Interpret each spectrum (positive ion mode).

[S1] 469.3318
[81.0706, 48](C6H9+) [93.0705, 38](C7H9+) [95.0862, 48](C7H11+) [105.0704, 36](C8H9+) [107.0860, 36](C8H11+) [109.1016, 34](C8H13+) [119.0860, 44](C9H11+) [121.1016, 36](C9H13+) [131.0858, 22](C10H11+) [133.1014, 35](C10H13+) [145.1014, 34](C11H13+) [147.1169, 24](C11H15+) [159.1171, 47](C12H15+) [161.1327, 24](C12H17+) [171.1170, 21](C13H15+) [173.1328, 28](C13H17+) [187.1485, 22](C14H19+) [245.1903, 34](C17H25O+) [311.2370, 43](C22H31O+) [423.3264, 26](C29H43O2+ (loss of CH2O2)) [451.3212, 36](C30H43O3+ (loss of H2O)) [469.3318, 100](precursor)
ID: The ion is C30H45O4+. Class: Prenol lipids. Energy setting: 27.5.

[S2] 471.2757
[93.0704, 17](C7H9+) [105.0704, 19](C8H9+) [107.0860, 18](C8H11+) [119.0858, 23](C9H11+) [133.1013, 17](C10H13+) [145.1014, 20](C11H13+) [157.1014, 26](C12H13+) [159.1170, 19](C12H15+) [161.0964, 19](C11H13O+) [171.1170, 20](C13H15+) [173.0963, 16](C12H13O+) [183.1170, 17](C14H15+) [185.0962, 17](C13H13O+) [185.1327, 20](C14H17+) [199.1119, 17](C14H15O+) [213.1275, 23](C15H17O+) [231.1381, 35](C15H19O2+) [375.2324, 31](C26H31O2+ (loss of C2H8O4)) [393.2422, 52](C26H33O3+ (loss of C2H6O3)) [435.2539, 28](C28H35O4+ (loss of 2 H2O)) [453.2650, 28](C28H37O5+ (loss of H2O)) [471.2751, 100](precursor)
ID: The ion is C28H39O6+. Energy setting: 27.5.

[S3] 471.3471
[69.0707, 15](C5H9+) [81.0706, 14](C6H9+) [93.0705, 22](C7H9+) [95.0861, 29](C7H11+) [107.0860, 35](C8H11+) [109.1015, 17](C8H13+) [119.0858, 25](C9H11+) [121.1015, 24](C9H13+) [133.1015, 16](C10H13+) [135.1169, 30](C10H15+) [145.1013, 18](C11H13+) [157.1014, 47](C12H13+) [159.1170, 24](C12H15+) [171.1170, 25](C13H15+) [183.1160, 13] [185.1331, 14](C14H17+) [293.2264, 33](C22H29+) [311.2372, 73](C22H31O+) [329.2478, 30](C22H33O2+) [435.3262, 41](C30H43O2+ (loss of 2 H2O)) [453.3365, 100](C30H45O3+ (loss of H2O)) [471.3475, 36](precursor)
ID: The ion is C30H47O4+. Energy setting: 27.5.

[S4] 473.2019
[69.0343, 28](C4H5O+) [81.0342, 23](C5H5O+) [85.0291, 39](C4H5O2+) [87.0084, 16](C3H3O3+) [97.0291, 16](C5H5O2+) [99.0449, 15](C5H7O2+) [105.0188, 14](C3H5O4+) [105.0703, 19](C8H9+) [107.0861, 13](C8H11+) [109.0289, 23](C6H5O2+) [119.0860, 21](C9H11+) [121.1016, 20](C9H13+) [123.0808, 13](C8H11O+) [127.0392, 33](C6H7O3+) [137.0963, 23](C9H13O+) [147.1170, 16](C11H15+) [151.0754, 17](C9H11O2+) [161.1326, 15](C12H17+) [189.1276, 18](C13H17O+) [207.1381, 100](C13H19O2+) [225.1488, 36](C13H21O3+) [473.2015, 23](precursor)
ID: The ion is C22H33O11+. Energy setting: 27.5.

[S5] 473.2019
[69.0343, 33](C4H5O+) [81.0342, 33](C5H5O+) [85.0291, 59](C4H5O2+) [87.0083, 23](C3H3O3+) [97.0289, 26](C5H5O2+) [99.0445, 14](C5H7O2+) [105.0188, 15](C3H5O4+) [105.0703, 19](C8H9+) [109.0288, 34](C6H5O2+) [119.0860, 17](C9H11+) [123.0807, 51](C8H11O+) [127.0392, 55](C6H7O3+) [137.0961, 18](C9H13O+) [145.0497, 23](C6H9O4+) [151.0755, 85](C9H11O2+) [159.0290, 16](C6H7O5+) [163.1119, 23](C11H15O+) [189.1275, 25](C13H17O+) [207.1382, 100](C13H19O2+) [225.1485, 28](C13H21O3+) [231.0499, 15](C9H11O7+) [473.1962, 44]
ID: C22H33O11+; most likely C22H32O11 as [M+H]+. No structure assigned. Energy setting: 27.5.

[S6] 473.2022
[69.0344, 14](C4H5O+) [79.0549, 9](C6H7+) [81.0342, 15](C5H5O+) [81.0707, 9](C6H9+) [85.0290, 18](C4H5O2+) [87.0084, 10](C3H3O3+) [91.0548, 15](C7H7+) [93.0704, 11](C7H9+) [105.0703, 59](C8H9+) [107.0861, 14](C8H11+) [109.0288, 10](C6H5O2+) [119.0859, 48](C9H11+) [123.0808, 16](C8H11O+) [127.0393, 17](C6H7O3+) [135.0805, 18](C9H11O+) [136.0616, 7] [147.1169, 100](C11H15+) [149.0961, 9](C10H13O+) [165.1276, 87](C11H17O+) [207.1381, 93](C13H19O2+) [225.1481, 11] [473.2013, 19](precursor)
ID: C22H33O11+; most likely C22H32O11 as [M+H]+. No structure assigned. Energy setting: 27.5.

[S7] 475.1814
[69.0343, 4](C4H5O+) [70.0659, 4] [71.0499, 3] [81.0342, 4] [85.0291, 9](C4H5O2+) [87.0084, 4](C3H3O3+) [93.0705, 3] [97.0289, 4](C5H5O2+) [99.0445, 8](C5H7O2+) [105.0188, 3] [107.0860, 3] [109.0287, 3] [121.1015, 8](C9H13+) [127.0393, 7](C6H7O3+) [135.0805, 3] [145.0497, 3] [149.0963, 100](C10H13O+) [177.0913, 5](C11H13O2+) [209.1174, 20](C12H17O3+) [209.1523, 3] [227.1282, 16](C12H19O4+) [227.1634, 7]
ID: The ion is C21H31O12+. Energy setting: 27.5.

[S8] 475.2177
[81.0705, 12](C6H9+) [85.0292, 16](C4H5O2+) [93.0705, 18](C7H9+) [95.0861, 19](C7H11+) [99.0811, 12](C6H11O+) [107.0861, 36](C8H11+) [109.1016, 12](C8H13+) [121.0651, 16](C8H9O+) [121.1016, 28](C9H13+) [123.0809, 15](C8H11O+) [127.0395, 12](C6H7O3+) [131.0860, 11](C10H11+) [133.1015, 15](C10H13+) [135.0805, 12](C9H11O+) [149.0964, 52](C10H13O+) [149.1328, 16](C11H17+) [151.1119, 16](C10H15O+) [163.1484, 23](C12H19+) [173.1328, 17](C13H17+) [191.1432, 58](C13H19O+) [209.1539, 100](C13H21O2+) [227.1638, 14](C13H23O3+)
ID: The ion is C22H35O11+. Energy setting: 27.5.

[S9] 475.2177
[69.0342, 10](C4H5O+) [81.0706, 11](C6H9+) [85.0291, 19](C4H5O2+) [93.0706, 17](C7H9+) [95.0861, 20](C7H11+) [99.0810, 13](C6H11O+) [107.0860, 34](C8H11+) [109.1015, 11](C8H13+) [121.0650, 13](C8H9O+) [121.1014, 27](C9H13+) [123.0807, 15](C8H11O+) [131.0856, 12](C10H11+) [133.1014, 19](C10H13+) [135.0807, 13](C9H11O+) [149.0963, 57](C10H13O+) [149.1326, 15](C11H17+) [151.1119, 18](C10H15O+) [163.1482, 21](C12H19+) [173.1327, 22](C13H17+) [191.1431, 61](C13H19O+) [209.1537, 100](C13H21O2+) [227.1645, 14](C13H23O3+)
ID: The ion is C22H35O11+. Energy setting: 27.5.

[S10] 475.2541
[55.0551, 26](C4H7+) [67.0550, 21](C5H7+) [79.0550, 23](C6H7+) [81.0342, 23](C5H5O+) [81.0706, 46](C6H9+) [85.0291, 29](C4H5O2+) [93.0704, 35](C7H9+) [95.0861, 46](C7H11+) [105.0703, 22](C8H9+) [107.0860, 59](C8H11+) [109.0653, 20](C7H9O+) [109.1015, 19](C8H13+) [119.0858, 20](C9H11+) [121.1015, 22](C9H13+) [133.1014, 21](C10H13+) [163.1482, 34](C12H19+) [191.1434, 26](C13H19O+) [199.0867, 86] [209.1536, 100](C13H21O2+) [227.0816, 65] [227.1641, 28](C13H23O3+) [371.2065, 63](C19H31O7+)
ID: The ion is C23H39O10+. Energy setting: 27.5.

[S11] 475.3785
[67.0550, 18](C5H7+) [71.0499, 19](C4H7O+) [81.0707, 30](C6H9+) [93.0706, 21](C7H9+) [95.0862, 32](C7H11+) [105.0704, 24](C8H9+) [107.0861, 48](C8H11+) [109.1016, 32](C8H13+) [119.0858, 34](C9H11+) [121.1016, 36](C9H13+) [125.0964, 30](C8H13O+) [127.1119, 23](C8H15O+) [133.1013, 27](C10H13+) [135.1171, 26](C10H15+) [143.1068, 92](C8H15O2+) [145.1012, 20](C11H13+) [147.1171, 21](C11H15+) [159.1171, 28](C12H15+) [205.1588, 21](C14H21O+) [421.3470, 51](C30H45O+ (loss of 3 H2O)) [439.3574, 100](C30H47O2+ (loss of 2 H2O)) [457.3678, 32](C30H49O3+ (loss of H2O))
ID: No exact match. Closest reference: Panaxatriol, CC1(C)CCCC(C)(C2CCC3(C)C2C(O)CC2C4(C)CCC(O)C(C)(C)C4C(O)CC23C)O1 ([M+H-H2O]+ 459.3833), shifted by +15.9949 (+O). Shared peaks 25, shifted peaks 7. Ion formula C30H51O4+. Suggests an extra oxygen (hydroxylated or oxidized form). The scaffold is a hypothesis. Energy setting: 27.5.

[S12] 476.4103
[67.0551, 41](C5H7+) [69.0707, 27](C5H9+) [79.0549, 26](C6H7+) [81.0706, 92](C6H9+) [91.0550, 27](C7H7+) [93.0705, 67](C7H9+) [95.0861, 100](C7H11+) [105.0703, 71](C8H9+) [107.0860, 89](C8H11+) [109.1015, 61](C8H13+) [119.0860, 82](C9H11+) [121.1014, 74](C9H13+) [123.1172, 31](C9H15+) [131.0855, 31](C10H11+) [133.1017, 66](C10H13+) [135.1170, 54](C10H15+) [145.1013, 37](C11H13+) [147.1169, 49](C11H15+) [159.1169, 30](C12H15+) [161.1328, 29](C12H17+) [173.1327, 29](C13H17+) [175.1486, 31](C13H19+)
ID: C30H54NO3+; most likely C30H50O3 as [M+NH4]+. No structure assigned. Class: Prenol lipids. Energy setting: 27.5.

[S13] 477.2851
[55.0551, 56](C4H7+) [67.0551, 46](C5H7+) [79.0550, 56](C6H7+) [81.0707, 39](C6H9+) [83.0863, 31](C6H11+) [91.0549, 32](C7H7+) [93.0706, 29](C7H9+) [95.0498, 18](C6H7O+) [97.1018, 54](C7H13+) [105.0703, 22](C8H9+) [107.0496, 32](C7H7O+) [107.0860, 32](C8H11+) [119.0861, 19](C9H11+) [121.0651, 30](C8H9O+) [125.0964, 44](C8H13O+) [189.1123, 23](C9H17O4+) [349.2165, 18](C24H29O2+) [367.2272, 63](C24H31O3+) [385.2378, 100](C24H33O4+ (loss of C3H8O3)) [403.2484, 31](C24H35O5+ (loss of C3H6O2)) [459.2747, 92](C27H39O6+ (loss of H2O)) [477.2856, 62](precursor)
ID: The ion is C27H41O7+. Energy setting: 27.5.

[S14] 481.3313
[93.0705, 17](C7H9+) [95.0861, 14](C7H11+) [105.0703, 16](C8H9+) [107.0860, 24](C8H11+) [119.0859, 16](C9H11+) [121.1015, 13](C9H13+) [133.1013, 12](C10H13+) [145.1012, 17](C11H13+) [157.1013, 22](C12H13+) [159.1170, 17](C12H15+) [171.1169, 15](C13H15+) [183.1170, 15](C14H15+) [185.1326, 13](C14H17+) [197.1328, 13](C15H17+) [223.1481, 12](C17H19+) [307.2057, 13](C22H27O+) [325.2163, 11](C22H29O2+) [403.2991, 13] [421.3103, 35](C29H41O2+ (loss of C2H4O2)) [449.3055, 13](C30H41O3+ (loss of CH4O)) [463.3206, 22](C31H43O3+ (loss of H2O)) [481.3316, 100](precursor)
ID: The ion is C31H45O4+. Energy setting: 27.5.

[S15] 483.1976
[69.0344, 5](C4H5O+) [85.0291, 9](C4H5O2+) [97.0292, 4] [196.0994, 7] [197.1068, 3] [206.0840, 18](C14H10N2+•) [209.0711, 2] [211.1232, 10](C14H15N2+) [220.1000, 3] [221.1077, 9](C15H13N2+) [223.0869, 5](C14H11N2O+) [224.0945, 7] [227.0816, 3] [237.1030, 3] [238.1103, 7] [239.1180, 24](C15H15N2O+) [257.1285, 5](C15H17N2O2+) [267.1130, 55] [272.1163, 5] [285.1235, 55](C16H17N2O3+) [303.1340, 100](C16H19N2O4+) [321.1441, 6]
ID: C22H31N2O10+; most likely C22H30N2O10 as [M+H]+. No structure assigned. Energy setting: 27.5.

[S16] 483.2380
[91.0549, 15](C7H7+) [105.0704, 33](C8H9+) [119.0858, 19](C9H11+) [131.0857, 14](C10H11+) [133.0650, 21](C9H9O+) [143.0856, 16](C11H11+) [145.0649, 16](C10H9O+) [147.0807, 20](C10H11O+) [155.0857, 18](C12H11+) [157.1014, 17](C12H13+) [159.0806, 14](C11H11O+) [161.0599, 85](C10H9O2+) [169.1011, 15](C13H13+) [183.0809, 14](C13H11O+) [197.1327, 31](C15H17+) [199.1120, 17](C14H15O+) [225.1275, 51](C16H17O+) [227.1430, 12](C16H19O+) [243.1382, 39](C16H19O2+) [387.1958, 27](C26H27O3+ (loss of C2H8O4)) [405.2065, 30](C26H29O4+ (loss of C2H6O3)) [483.2383, 100](precursor)
ID: The ion is C28H35O7+. Energy setting: 27.5.

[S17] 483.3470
[69.0707, 36](C5H9+) [81.0706, 50](C6H9+) [93.0704, 69](C7H9+) [95.0861, 64](C7H11+) [105.0703, 47](C8H9+) [107.0859, 61](C8H11+) [119.0858, 52](C9H11+) [121.1015, 48](C9H13+) [145.1013, 49](C11H13+) [157.1013, 38](C12H13+) [159.1170, 52](C12H15+) [169.1013, 42](C13H13+) [185.1325, 37](C14H17+) [223.1482, 42](C17H19+) [225.1637, 48](C17H21+) [281.2265, 36](C21H29+) [291.2107, 37](C22H27+) [309.2216, 90](C22H29O+) [311.2592, 56](C19H35O3+) [327.2318, 100](C22H31O2+) [433.3100, 64](C30H41O2+ (loss of CH6O2)) [451.3205, 56](C30H43O3+ (loss of CH4O))
ID: The ion is C31H47O4+. Energy setting: 27.5.

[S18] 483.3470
[81.0706, 33](C6H9+) [93.0704, 53](C7H9+) [95.0861, 40](C7H11+) [105.0703, 35](C8H9+) [107.0859, 54](C8H11+) [119.0858, 35](C9H11+) [121.1016, 34](C9H13+) [145.1010, 38](C11H13+) [157.1013, 31](C12H13+) [159.1170, 49](C12H15+) [171.1166, 33](C13H15+) [173.1327, 29](C13H17+) [183.1168, 33](C14H15+) [185.1328, 31](C14H17+) [209.1326, 29](C16H17+) [223.1484, 40](C17H19+) [225.1637, 51](C17H21+) [309.2213, 94](C22H29O+) [327.2318, 100](C22H31O2+) [433.3100, 48](C30H41O2+ (loss of CH6O2)) [451.3208, 40](C30H43O3+ (loss of CH4O)) [465.3369, 54](C31H45O3+ (loss of H2O))
ID: The ion is C31H47O4+. Energy setting: 27.5.
Ranked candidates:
poricoic acid GM, C=C(C)C1CCC2=C(CCC3(C)C(C(CCC=C(C)C)C(=O)O)C(O)CC23C)C1(C)CCC(=O)OC as [M+H-H2O]+ (4%)
Polyporenic acid C, C=C(CCC(C(=O)O)C1C(O)CC2(C)C3=CCC4C(C)(C)C(=O)CCC4(C)C3=CCC12C)C(C)C as [M+H]+ (4%)
COC(=O)C(CCC=C(C)C)C1C(O)CC2(C)C3=CCC4C(C)(CO)C(=O)CCC4(C)C3CCC12C as [M+H-H2O]+ (3%)
something else (89%)

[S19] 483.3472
[67.0551, 13](C5H7+) [81.0706, 23](C6H9+) [91.0548, 13](C7H7+) [93.0704, 30](C7H9+) [95.0862, 20](C7H11+) [105.0704, 14](C8H9+) [107.0861, 11](C8H11+) [109.1018, 13](C8H13+) [119.0859, 18](C9H11+) [121.1013, 13](C9H13+) [123.0807, 11](C8H11O+) [123.1172, 12](C9H15+) [133.1013, 13](C10H13+) [145.1011, 12](C11H13+) [157.1014, 17](C12H13+) [159.1171, 15](C12H15+) [171.1169, 10](C13H15+) [173.1325, 9](C13H17+) [309.2214, 37](C22H29O+) [311.2364, 11] [433.3102, 12](C30H41O2+ (loss of CH6O2)) [451.3212, 100](C30H43O3+ (loss of CH4O))
ID: The ion is C31H47O4+. Energy setting: 27.5.

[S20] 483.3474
[69.0707, 17](C5H9+) [81.0706, 24](C6H9+) [93.0706, 25](C7H9+) [95.0862, 31](C7H11+) [105.0704, 15](C8H9+) [107.0861, 21](C8H11+) [109.1018, 15](C8H13+) [119.0859, 21](C9H11+) [121.1014, 22](C9H13+) [123.0808, 14](C8H11O+) [123.1171, 14](C9H15+) [133.1014, 19](C10H13+) [145.1012, 19](C11H13+) [157.1015, 50](C12H13+) [159.1172, 19](C12H15+) [171.1170, 25](C13H15+) [309.2214, 92](C22H29O+) [327.2321, 46](C22H31O2+) [405.3154, 17](C29H41O+ (loss of C2H6O3)) [433.3112, 29](C30H41O2+ (loss of CH6O2)) [451.3211, 100](C30H43O3+ (loss of CH4O)) [465.3369, 26](C31H45O3+ (loss of H2O))
ID: The ion is C31H47O4+. Energy setting: 27.5.

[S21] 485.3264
[81.0706, 31](C6H9+) [93.0705, 32](C7H9+) [95.0861, 38](C7H11+) [105.0704, 30](C8H9+) [107.0860, 33](C8H11+) [109.1016, 21](C8H13+) [119.0859, 38](C9H11+) [121.1015, 27](C9H13+) [131.0858, 25](C10H11+) [133.1013, 29](C10H13+) [143.0858, 21](C11H11+) [145.1013, 34](C11H13+) [157.1013, 34](C12H13+) [159.1170, 49](C12H15+) [169.1012, 21](C13H13+) [171.1170, 28](C13H15+) [173.1327, 22](C13H17+) [183.1171, 25](C14H15+) [185.1328, 33](C14H17+) [199.1483, 21](C15H19+) [243.1747, 21] [485.3264, 100](precursor)
ID: Level 3: related to the [M+H]+ ion of 3-O-Acetyl-16alpha-hydroxytrametenolic acid, CC(=O)OC1CCC2(C)C3=C(CCC2C1(C)C)C1(C)CC(O)C(C(CCC=C(C)C)C(=O)O)C1(C)CC3, with -C2H6 (-30.0470 Da). 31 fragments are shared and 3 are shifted. Formula C30H44O5, [M+H]+. The link is tentative. Energy setting: 27.5.

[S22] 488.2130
[69.0343, 9](C4H5O+) [85.0291, 24](C4H5O2+) [97.0291, 8](C5H5O2+) [134.0966, 8](C9H12N+) [136.0759, 9](C8H10NO+) [148.0760, 10](C9H10NO+) [152.0703, 6](C8H10NO2+) [162.0914, 20](C10H12NO+) [172.0758, 18](C11H10NO+) [190.0265, 6] [190.0863, 14](C11H12NO2+) [192.1018, 8](C11H14NO2+) [223.0602, 65](C11H11O5+) [226.1224, 13](C15H16NO+) [230.1174, 6](C14H16NO2+) [246.1491, 18](C15H20NO2+) [254.1175, 12](C16H16NO2+) [264.1596, 26](C15H22NO3+) [272.1278, 19] [290.1388, 21](C16H20NO4+) [308.1493, 100](C16H22NO5+) [326.1599, 15](C16H24NO6+)
ID: C22H34NO11+; most likely C22H33NO11 as [M+H]+. No structure assigned. Energy setting: 27.5.

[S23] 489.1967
[69.0343, 20](C4H5O+) [81.0342, 8](C5H5O+) [83.0499, 10](C5H7O+) [85.0291, 17](C4H5O2+) [86.0971, 8] [87.0085, 8](C3H3O3+) [91.0548, 19](C7H7+) [93.0704, 59](C7H9+) [95.0497, 7](C6H7O+) [95.0863, 7](C7H11+) [97.0287, 8](C5H5O2+) [121.0651, 100](C8H9O+) [127.0393, 11](C6H7O3+) [127.0758, 7](C7H11O2+) [136.0759, 15] [149.0963, 11](C10H13O+) [159.1168, 10](C12H15+) [167.0705, 16](C9H11O3+) [179.1072, 8](C11H15O2+) [187.1117, 7](C13H15O+) [205.1224, 66](C13H17O2+) [223.1331, 41](C13H19O3+)
ID: C22H33O12+; most likely C22H32O12 as [M+H]+. No structure assigned. Energy setting: 27.5.

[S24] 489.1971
[69.0344, 14](C4H5O+) [81.0343, 8](C5H5O+) [83.0499, 9](C5H7O+) [85.0291, 16](C4H5O2+) [86.0606, 7] [87.0082, 6](C3H3O3+) [91.0549, 15](C7H7+) [93.0705, 57](C7H9+) [95.0497, 7](C6H7O+) [97.0289, 8](C5H5O2+) [105.0189, 5](C3H5O4+) [109.0287, 6](C6H5O2+) [121.0652, 100](C8H9O+) [127.0393, 10](C6H7O3+) [127.0757, 8](C7H11O2+) [149.0961, 8](C10H13O+) [159.1168, 10](C12H15+) [179.1069, 6](C11H15O2+) [187.1120, 6](C13H15O+) [205.1225, 65](C13H17O2+) [223.1329, 45](C13H19O3+) [489.1965, 6](precursor)
ID: The ion is C22H33O12+. Energy setting: 27.5.

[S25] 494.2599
[69.0342, 29](C4H5O+) [85.0291, 68](C4H5O2+) [87.0084, 30](C3H3O3+) [93.0705, 29](C7H9+) [95.0861, 30](C7H11+) [97.0290, 33](C5H5O2+) [99.0808, 32](C6H11O+) [105.0186, 47](C3H5O4+) [105.0706, 24](C8H9+) [107.0861, 40](C8H11+) [109.0289, 36](C6H5O2+) [109.1016, 52](C8H13+) [119.0860, 36](C9H11+) [121.1016, 34](C9H13+) [127.0393, 44](C6H7O3+) [133.1013, 71](C10H13+) [135.1170, 100](C10H15+) [137.0962, 24](C9H13O+) [145.0495, 26](C6H9O4+) [175.1483, 61](C13H19+) [193.1588, 92](C13H21O+) [211.1694, 52](C13H23O2+)
ID: The ion is C22H40NO11+. Energy setting: 27.5.

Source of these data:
Source given for the study: Melia azedarach
Instrument: Q Exactive
Project: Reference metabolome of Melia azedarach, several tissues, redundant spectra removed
